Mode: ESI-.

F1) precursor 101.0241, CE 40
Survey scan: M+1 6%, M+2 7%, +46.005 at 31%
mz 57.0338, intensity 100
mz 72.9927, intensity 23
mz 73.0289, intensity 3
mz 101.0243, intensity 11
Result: Composition C4H5O3-; not identified further. Confidence 0.95. Observed at 2.1 min.
Peak assignments: 101.0243 = C4H5O3- precursor; 72.9927 = C2HO3-; 57.0338 = C3H5O-

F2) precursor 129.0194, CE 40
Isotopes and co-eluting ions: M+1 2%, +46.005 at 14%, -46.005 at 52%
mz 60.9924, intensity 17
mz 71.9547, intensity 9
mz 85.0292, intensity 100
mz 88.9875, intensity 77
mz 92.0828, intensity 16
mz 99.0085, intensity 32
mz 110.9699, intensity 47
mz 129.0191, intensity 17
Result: Composition C5H5O4-; not identified further. Confidence 0.99. Observed at 2.1 min.
Peak assignments: 129.0191 = C5H5O4- precursor; 99.0085 = C4H3O3-; 88.9875 = C2HO4-; 85.0292 = C4H5O2-; 60.9924 = CHO3-

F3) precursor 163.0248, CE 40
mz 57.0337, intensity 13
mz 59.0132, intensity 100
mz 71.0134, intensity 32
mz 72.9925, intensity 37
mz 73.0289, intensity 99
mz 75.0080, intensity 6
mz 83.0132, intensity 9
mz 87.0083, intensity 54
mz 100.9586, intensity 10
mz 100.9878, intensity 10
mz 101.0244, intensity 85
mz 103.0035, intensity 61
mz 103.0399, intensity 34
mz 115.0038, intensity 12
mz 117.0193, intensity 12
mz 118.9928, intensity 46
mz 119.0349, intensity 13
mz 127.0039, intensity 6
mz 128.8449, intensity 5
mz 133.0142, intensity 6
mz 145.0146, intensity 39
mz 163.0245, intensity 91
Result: Composition C5H7O6-; not identified further. Confidence 0.98. Observed at 2.1 min.
Peak assignments: 163.0245 = C5H7O6- precursor; 145.0146 = C5H5O5-; 133.0142 = C4H5O5-; 127.0039 = C5H3O4-; 119.0349 = C4H7O4-; 117.0193 = C4H5O4-; 115.0038 = C4H3O4-; 103.0035 = C3H3O4-; 101.0244 = C4H5O3-; 100.9878 = C3HO4-; 87.0083 = C3H3O3-; 83.0132 = C4H3O2-; 75.0080 = C2H3O3-; 73.0289 = C3H5O2-; 72.9925 = C2HO3-; 71.0134 = C3H3O2-; 59.0132 = C2H3O2-; 57.0337 = C3H5O-

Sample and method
Organism: Canis lupus familiaris
Instrument: Thermo Q Exactive Orbitrap
Sample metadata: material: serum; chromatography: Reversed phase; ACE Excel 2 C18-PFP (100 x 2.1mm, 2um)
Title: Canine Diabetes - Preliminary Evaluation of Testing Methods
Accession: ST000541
